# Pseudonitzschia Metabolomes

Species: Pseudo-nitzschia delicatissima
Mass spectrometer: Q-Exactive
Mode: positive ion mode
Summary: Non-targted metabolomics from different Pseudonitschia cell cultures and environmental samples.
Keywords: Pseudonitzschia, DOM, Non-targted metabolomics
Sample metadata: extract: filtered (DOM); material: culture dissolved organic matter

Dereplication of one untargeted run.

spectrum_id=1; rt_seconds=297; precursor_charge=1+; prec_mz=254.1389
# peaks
162.092:5 C10H12NO+
163.099:3
168.102:6 C9H14NO2+
178.123:47 C11H16NO+
222.113:100 C12H16NO3+
254.139:56 C13H20NO4+ precursor
Interpretation: The ion is C13H20NO4+. (p = 0.99)

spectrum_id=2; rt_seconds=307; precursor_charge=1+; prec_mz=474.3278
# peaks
87.044:6 C4H7O2+
89.060:100 C4H9O2+
103.076:7 C5H11O2+
117.091:30 C6H13O2+
133.086:68 C6H13O3+
147.102:7 C7H15O3+
175.134:6 C9H19O3+
177.113:23 C8H17O4+
239.149:4
283.175:39 C12H27O7+
341.218:11 C15H33O8+
399.261:4 C18H39O9+
447.348:5
457.302:9 C21H45O10+
Interpretation: Likely formula C21H44O10 ([M+NH4]+, ion C21H48NO10+). Class: Organooxygen compounds. (p = 0.99).
Ranked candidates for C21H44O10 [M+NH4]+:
CC(CO)OCC(C)OCC(C)OCCOCCOCCOCCOCCOCCO (in silico) 0.15
CC(O)COC(C)COC(C)COCCOCCOCCOCCOCCOCCO (in silico) 0.04
something else 0.81

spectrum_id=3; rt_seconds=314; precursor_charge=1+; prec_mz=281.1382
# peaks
107.086:14 C8H11+
111.081:16 C7H11O+
121.101:11 C9H13+
127.112:11
133.065:17 C9H9O+
161.097:12 C11H13O+
175.112:16 C12H15O+
189.128:11 C13H17O+
203.107:13 C13H15O2+
217.123:19 C14H17O2+
221.118:23 C13H17O3+
235.133:15 C14H19O3+
263.127:40 C15H19O4+
281.137:100 C15H21O5+ precursor
Interpretation: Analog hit: artemisinin | CC1CCC2C(C)C(=O)OC3OC4(C)CCC1C32OO4 | [M+H-H2O]+ | delta +15.9949 | +O. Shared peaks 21, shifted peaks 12. That gives C15H21O5+. The link is tentative.

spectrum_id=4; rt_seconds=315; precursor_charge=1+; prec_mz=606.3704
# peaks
87.044:100 C4H7O2+
89.060:76 C4H9O2+
103.039:77 C4H7O3+
117.055:11 C5H9O3+
131.071:9 C6H11O3+
133.086:63 C6H13O3+
147.065:11 C6H11O4+
175.097:3
177.113:17 C8H17O4+
219.123:6 C10H19O5+
243.088:9
473.260:7 C20H41O12+
Interpretation: Likely formula C26H52O14 ([M+NH4]+, ion C26H56NO14+). Class: Carboxylic acids and derivatives. (p = 0.94).
Ranked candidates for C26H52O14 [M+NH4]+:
CC(=O)OCCOCCOCCOCCOCCOCCOCCOCCOCCOCCOCCOCCO (in silico) 0.23
something else 0.77

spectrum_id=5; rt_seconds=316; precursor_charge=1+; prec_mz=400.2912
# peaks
89.060:100 C4H9O2+
101.060:14 C5H9O2+
103.076:61 C5H11O2+
117.091:66 C6H13O2+
131.070:60 C6H11O3+
133.086:44 C6H13O3+
147.102:51 C7H15O3+
151.097:18 C6H15O4+
161.117:11 C8H17O3+
175.133:20 C9H19O3+
191.128:17 C9H19O4+
205.144:11 C10H21O4+
209.139:13 C9H21O5+
383.265:35 C18H39O8+
Interpretation: Likely formula C18H38O8 ([M+NH4]+, ion C18H42NO8+). Class: Organooxygen compounds. (p = 0.94).
Ranked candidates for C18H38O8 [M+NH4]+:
CC(CO)OCC(C)OCC(C)OCC(C)OCCOCCOCCO (in silico) 0.06
OCCCOCCCOCCCOCCCOCCOCCOCCO (in silico) 0.04
something else 0.90

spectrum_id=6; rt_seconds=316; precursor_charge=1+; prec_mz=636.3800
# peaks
87.044:11 C4H7O2+
89.060:100 C4H9O2+
107.070:4
117.055:3
131.071:4 C6H11O3+
133.086:70 C6H13O3+
177.113:18 C8H17O4+
447.346:4
503.307:7 C22H47O12+
Interpretation: Likely formula C27H54O15 ([M+NH4]+, ion C27H58NO15+). Class: Carboxylic acids and derivatives. (p = 0.97).
Ranked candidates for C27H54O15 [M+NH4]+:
O=C(O)CCOCCOCCOCCOCCOCCOCCOCCOCCOCCOCCOCCOCCO 0.18
COC(=O)COCCOCCOCCOCCOCCOCCOCCOCCOCCOCCOCCOCCO 0.13
O=COCCOCCOCCOCCOCCOCCOCCOCCOCCOCCOCCOCCOCCO (in silico) 0.05
something else 0.64

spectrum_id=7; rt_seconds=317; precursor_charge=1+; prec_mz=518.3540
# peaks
87.044:7 C4H7O2+
89.060:100 C4H9O2+
103.075:7 C5H11O2+
117.091:24 C6H13O2+
133.086:80 C6H13O3+
175.133:5 C9H19O3+
177.113:23 C8H17O4+
239.149:4 C10H23O6+
283.175:6 C12H27O7+
327.202:34 C14H31O8+
385.244:5 C17H37O9+
443.285:4
447.348:5
501.326:5 C23H49O11+
Interpretation: Likely formula C23H48O11 ([M+NH4]+, ion C23H52NO11+). Class: Organooxygen compounds. (p = 0.96).
Ranked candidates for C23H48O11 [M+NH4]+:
CC(CO)OCC(C)OCC(C)OCCOCCOCCOCCOCCOCCOCCO (in silico) 0.16
something else 0.84

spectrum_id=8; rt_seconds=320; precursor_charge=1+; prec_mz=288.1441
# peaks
131.086:7 C10H11+
149.096:16 C10H13O+
163.112:7 C11H15O+
165.091:51 C10H13O2+
189.091:12 C12H13O2+
191.107:100 C12H15O2+
207.102:15 C12H15O3+
209.118:10 C12H17O3+
211.097:28 C11H15O4+
235.097:25 C13H15O4+
235.133:15
253.107:44 C13H17O5+
253.144:16
271.118:73 C13H19O6+
Interpretation: Likely formula C13H18O6 ([M+NH4]+, ion C13H22NO6+). (p = 0.99)

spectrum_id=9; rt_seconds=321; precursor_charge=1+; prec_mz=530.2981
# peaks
120.081:11 C8H10N+
127.087:26 C6H11N2O+
155.082:28 C7H11N2O2+
217.134:3
229.155:100 C11H21N2O3+
274.155:3
284.140:5 C16H18N3O2+
302.150:5 C16H20N3O3+
376.224:6 C20H30N3O4+
Interpretation: Likely formula C27H39N5O6 ([M+H]+, ion C27H40N5O6+). Class: Polypeptides. (p = 0.98).
Ranked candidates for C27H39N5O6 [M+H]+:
CCC(C)C(NC(=O)C1CCCN1C(=O)C(Cc1ccccc1)NC(=O)C1CCCN1C(=O)CN)C(=O)O 0.49
CC(C)CC(NC(=O)C1CCCN1C(=O)C(Cc1ccccc1)NC(=O)C1CCCN1C(=O)CN)C(=O)O 0.21
something else 0.30

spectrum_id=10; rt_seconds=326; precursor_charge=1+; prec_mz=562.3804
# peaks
87.044:9 C4H7O2+
89.060:100 C4H9O2+
103.076:5 C5H11O2+
117.091:20 C6H13O2+
131.070:4 C6H11O3+
133.086:75 C6H13O3+
147.102:4
177.112:25 C8H17O4+
221.139:3
283.175:4
327.202:4
371.228:24 C16H35O9+
429.270:4 C19H41O10+
447.347:6
Interpretation: Likely formula C25H52O12 ([M+NH4]+, ion C25H56NO12+). Class: Organooxygen compounds. (p = 0.95).
Ranked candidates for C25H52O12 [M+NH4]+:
CC(C)OCCOCCOCCOCCOCCOCCOCCOCCOCCOCCOCCO 0.06
CCOCCOCCOCCOCCOCCOCCOCCOCCOCCOCCOCCOC 0.05
CC(COCCOCCOCCOCCOCCO)OCC(C)OCC(C)OCCOCCOCCO (in silico) 0.04
something else 0.85

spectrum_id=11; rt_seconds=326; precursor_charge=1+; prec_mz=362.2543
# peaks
76.040:97 C2H6NO2+
81.070:44 C6H9+
95.086:70 C7H11+
107.086:24 C8H11+
109.101:56 C8H13+
121.101:28 C9H13+
123.117:21 C9H15+
135.117:20 C10H15+
215.181:32 C16H23+
233.191:46 C16H25O+
251.201:100 C16H27O2+
280.227:33 C17H30NO2+
308.222:54 C18H30NO3+
326.233:96 C18H32NO4+
Interpretation: Likely formula C18H35NO6 ([M+H]+, ion C18H36NO6+). Class: Carboxylic acids and derivatives. (p = 0.99).
Ranked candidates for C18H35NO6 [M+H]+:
O=C(O)CNC(=O)CCCCCCCC(O)C(O)CCCCCCO (in silico) 0.16
something else 0.84

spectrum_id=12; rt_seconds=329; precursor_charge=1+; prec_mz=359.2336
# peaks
105.070:9 C8H9+
107.086:17 C8H11+
122.096:13 C8H12N+
133.101:18 C10H13+
135.080:21 C9H11O+
149.097:26 C10H13O+
160.112:9 C11H14N+
161.096:21 C11H13O+
164.107:21 C10H14NO+
176.107:13 C11H14NO+
178.122:10 C11H16NO+
196.134:12 C11H18NO2+
205.134:81 C12H17N2O+
359.235:100 C21H31N2O3+ precursor
Interpretation: The ion is C21H31N2O3+. (p = 0.93)

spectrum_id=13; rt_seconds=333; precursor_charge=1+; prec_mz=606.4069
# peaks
87.044:11 C4H7O2+
89.060:100 C4H9O2+
103.075:4
107.070:4
117.091:18 C6H13O2+
131.071:7 C6H11O3+
133.086:75 C6H13O3+
147.102:3
175.133:5 C9H19O3+
177.113:22 C8H17O4+
283.175:4
415.255:13 C18H39O10+
447.347:5
Interpretation: Likely formula C27H56O13 ([M+NH4]+, ion C27H60NO13+). Class: Organooxygen compounds. (p = 0.97)

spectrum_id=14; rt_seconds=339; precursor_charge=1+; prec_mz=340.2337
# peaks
87.044:89 C4H7O2+
89.060:3
101.060:100 C5H9O2+
103.076:10 C5H11O2+
117.055:5 C5H9O3+
117.091:4 C6H13O2+
131.070:41 C6H11O3+
317.114:9
322.168:3
323.208:9 C15H31O7+
Interpretation: Likely formula C15H30O7 ([M+NH4]+, ion C15H34NO7+). (p = 0.94)

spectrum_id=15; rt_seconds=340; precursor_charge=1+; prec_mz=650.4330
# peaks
87.044:15 C4H7O2+
89.060:100 C4H9O2+
107.071:4
117.091:16 C6H13O2+
131.070:7 C6H11O3+
133.086:79 C6H13O3+
175.133:4 C9H19O3+
177.112:24 C8H17O4+
221.138:5 C10H21O5+
283.174:3
447.347:6
459.282:10 C20H43O11+
Interpretation: Likely formula C29H60O14 ([M+NH4]+, ion C29H64NO14+). Class: Organooxygen compounds. (p = 0.91)

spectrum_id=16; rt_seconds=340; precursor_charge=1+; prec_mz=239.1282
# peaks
109.065:49 C7H9O+
109.101:43 C8H13+
113.060:39
121.101:30 C9H13+
123.081:33 C8H11O+
133.101:31 C10H13+
151.112:23 C10H15O+
161.096:38 C11H13O+
165.091:74 C10H13O2+
175.112:34 C12H15O+
179.107:48 C11H15O2+
193.123:100 C12H17O2+
221.118:55 C13H17O3+
239.126:53 C13H19O4+ precursor
Interpretation: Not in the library, but it fragments like Methyl jasmonate (CCC=CCC1C(=O)CCC1CC(=O)OC) offset by +13.9793 = +O -H2. 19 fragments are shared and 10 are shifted. So [M+H]+ of C13H18O4. The scaffold is a hypothesis.

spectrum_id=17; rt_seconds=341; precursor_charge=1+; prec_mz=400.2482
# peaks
87.044:2 C4H7O2+
89.060:5
103.039:6 C4H7O3+
117.055:4 C5H9O3+
133.086:2
144.081:2 C10H10N+
187.136:2
200.144:13 C14H18N+
212.144:2 C15H18N+
214.160:6 C15H20N+
215.167:29 C15H21N+•
270.223:3 C19H28N+
365.161:2
400.249:100 C24H34NO4+ precursor
Interpretation: Best ion formula, uncertain: C24H34NO4+. (p = 0.77)

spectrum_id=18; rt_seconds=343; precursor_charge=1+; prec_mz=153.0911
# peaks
83.049:9 C5H7O+
95.049:3
107.086:7 C8H11+
111.044:100 C6H7O2+
111.080:3
125.096:5 C8H13O+
135.081:4
153.091:19 C9H13O2+ precursor
Interpretation: The ion is C9H13O2+. (p = 1.00)

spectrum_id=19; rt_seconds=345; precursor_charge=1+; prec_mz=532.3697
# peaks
87.044:7 C4H7O2+
89.060:100 C4H9O2+
103.076:8 C5H11O2+
117.055:4
117.091:59 C6H13O2+
131.070:28 C6H11O3+
133.086:69 C6H13O3+
147.102:8 C7H15O3+
175.133:26 C9H19O3+
177.113:22 C8H17O4+
182.155:8 C11H20NO+
283.175:34 C12H27O7+
341.217:12 C15H33O8+
447.348:8
Interpretation: Likely formula C24H50O11 ([M+NH4]+, ion C24H54NO11+). Class: Organooxygen compounds. (p = 0.99).
Ranked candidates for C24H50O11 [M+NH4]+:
CC(CO)OCC(C)OCC(C)OCC(C)OCCOCCOCCOCCOCCOCCO (in silico) 0.16
something else 0.84

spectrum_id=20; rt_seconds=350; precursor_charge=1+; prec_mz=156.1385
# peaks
82.074:7
84.081:5 C5H10N+
85.065:100 C5H9O+
96.045:5
96.081:6 C6H10N+
110.068:4
114.055:52
138.055:6
156.139:16 C9H18NO+ precursor
Interpretation: The ion is C9H18NO+. (p = 0.99)

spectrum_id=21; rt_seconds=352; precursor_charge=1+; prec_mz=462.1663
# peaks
104.107:24 C5H14NO+
146.060:32 C9H8NO+
150.055:29 C8H8NO2+
184.074:27 C9H12O4+•
227.118:16 C14H15N2O+
255.114:19 C15H15N2O2+
265.097:22 C16H13N2O2+
267.113:15 C16H15N2O2+
283.108:100 C16H15N2O3+
295.108:20 C17H15N2O3+
307.109:18 C18H15N2O3+
415.154:14 C24H21N3O4+•
426.145:27 C25H20N3O4+
444.156:23 C25H22N3O5+
Interpretation: Likely formula C25H23N3O6 ([M+H]+, ion C25H24N3O6+). (p = 0.85)

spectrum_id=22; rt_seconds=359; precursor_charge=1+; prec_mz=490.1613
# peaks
140.069:12
146.060:25 C9H8NO+
160.040:18 C9H6NO2+
265.097:6 C16H13N2O2+
267.114:5 C16H15N2O2+
293.092:82 C17H13N2O3+
307.109:14 C18H15N2O3+
311.103:100 C17H15N2O4+
384.135:6 C23H18N3O3+
426.145:16 C25H20N3O4+
430.144:14
444.157:6 C25H22N3O5+
454.142:33 C26H20N3O5+
472.150:23 C26H22N3O6+
Interpretation: Likely formula C26H23N3O7 ([M+H]+, ion C26H24N3O7+). Class: Benzene and substituted derivatives. (p = 0.96)

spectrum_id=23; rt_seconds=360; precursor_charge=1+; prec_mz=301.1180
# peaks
170.154:9
173.096:6 C12H13O+
196.134:11
198.149:20
213.102:9 C13H13N2O+
226.074:9
227.118:16 C14H15N2O+
240.089:13 C14H12N2O2+•
241.098:83 C14H13N2O2+
255.113:100 C15H15N2O2+
283.108:99 C16H15N2O3+
283.169:10
283.238:8
301.114:16
Interpretation: The ion is C16H17N2O4+. (p = 1.00)

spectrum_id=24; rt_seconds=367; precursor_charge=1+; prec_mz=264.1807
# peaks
113.060:100 C6H9O2+
117.091:8 C6H13O2+
131.071:13 C6H11O3+
173.006:6
189.112:3
241.105:3
247.155:10 C12H23O5+
Interpretation: Likely formula C12H22O5 ([M+NH4]+, ion C12H26NO5+). (p = 0.95)

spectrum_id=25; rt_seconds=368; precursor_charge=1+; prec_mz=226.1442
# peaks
124.076:7 C7H10NO+
137.084:12 C8H11NO+•
166.123:16 C10H16NO+
194.118:100 C11H16NO2+
226.144:16 C12H20NO3+ precursor
Interpretation: Likely formula C12H19NO3 ([M+H]+, ion C12H20NO3+). (p = 0.98)

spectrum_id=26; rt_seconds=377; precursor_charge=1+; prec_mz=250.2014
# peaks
81.070:19 C6H9+
97.065:8 C6H9O+
99.081:44 C6H11O+
101.096:9 C6H13O+
115.076:37 C6H11O2+
117.091:14 C6H13O2+
157.123:100 C9H17O2+
175.133:4
233.175:56 C12H25O4+
Interpretation: Likely formula C12H24O4 ([M+NH4]+, ion C12H28NO4+). (p = 0.97)

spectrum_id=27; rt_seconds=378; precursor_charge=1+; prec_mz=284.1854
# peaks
85.029:7 C4H5O2+
95.086:8 C7H11+
107.086:7 C8H11+
125.096:19 C8H13O+
137.096:21 C9H13O+
139.076:6 C8H11O2+
153.091:7 C9H13O2+
161.096:7
163.076:9
179.107:15 C11H15O2+
197.118:14 C11H17O3+
221.118:31 C13H17O3+
239.128:100 C13H19O4+
249.148:7 C15H21O3+
Interpretation: Formula only (level 4): ion C15H26NO4+; adduct uncertain.

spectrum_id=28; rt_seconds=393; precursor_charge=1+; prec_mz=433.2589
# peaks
93.070:31 C7H9+
95.049:28 C6H7O+
109.065:37 C7H9O+
111.044:37 C6H7O2+
121.101:44 C9H13+
145.101:31 C11H13+
149.096:35 C10H13O+
151.076:51 C9H11O2+
159.081:29 C11H11O+
167.107:50 C10H15O2+
215.143:40 C15H19O+
233.154:100 C15H21O2+
247.170:29 C16H23O2+
415.251:45
Interpretation: The ion is C25H37O6+. (p = 1.00)

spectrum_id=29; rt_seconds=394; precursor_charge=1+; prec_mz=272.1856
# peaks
87.044:11 C4H7O2+
91.054:100 C7H7+
101.060:5 C5H9O2+
113.060:6 C6H9O2+
191.143:4 C13H19O+
195.102:8 C11H15O3+
219.138:6 C14H19O2+
237.149:16 C14H21O3+
255.159:13 C14H23O4+
Interpretation: Best ion formula, uncertain: C14H26NO4+. Class: Benzene and substituted derivatives. (p = 0.89)

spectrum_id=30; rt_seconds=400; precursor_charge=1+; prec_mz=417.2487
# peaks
87.044:57 C4H7O2+
89.060:24 C4H9O2+
91.054:100 C7H7+
131.070:11 C6H11O3+
133.086:17 C6H13O3+
175.097:6 C8H15O4+
Interpretation: The ion is C21H37O8+. This ion alone may not settle the call. (p = 0.96)

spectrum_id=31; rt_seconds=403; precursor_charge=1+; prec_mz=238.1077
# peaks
137.060:4
165.055:6 C9H9O3+
174.054:3
220.097:100 C12H14NO3+
238.108:9 C12H16NO4+ precursor
Interpretation: Best formula C12H15NO4 as [M+H]+; not identified further.

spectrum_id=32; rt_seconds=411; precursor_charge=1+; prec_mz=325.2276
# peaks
84.081:13 C5H10N+
86.097:100 C5H12N+
91.054:58 C7H7+
233.165:49 C14H21N2O+
325.228:58 C21H29N2O+ precursor
Interpretation: The ion is C21H29N2O+. Class: Carboxylic acids and derivatives. (p = 1.00)

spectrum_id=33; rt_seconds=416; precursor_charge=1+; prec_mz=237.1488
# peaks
107.086:7 C8H11+
111.044:9
119.086:8 C9H11+
131.086:7 C10H11+
137.096:7
159.117:24 C12H15+
163.076:9 C10H11O2+
177.091:10 C11H13O2+
177.128:13 C12H17O+
179.107:13 C11H15O2+
181.086:11
191.143:7 C13H19O+
219.138:16 C14H19O2+
237.149:100 C14H21O3+ precursor
Interpretation: Level 3: related to the [M+H]+ ion of parthenolide, C=C1C(=O)OC2C1CCC(C)=CCCC1(C)OC21, with -C (-12.0000 Da). 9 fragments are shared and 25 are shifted. Likely C14H20O3, observed as [M+H]+. The formula is firmer than the structure.
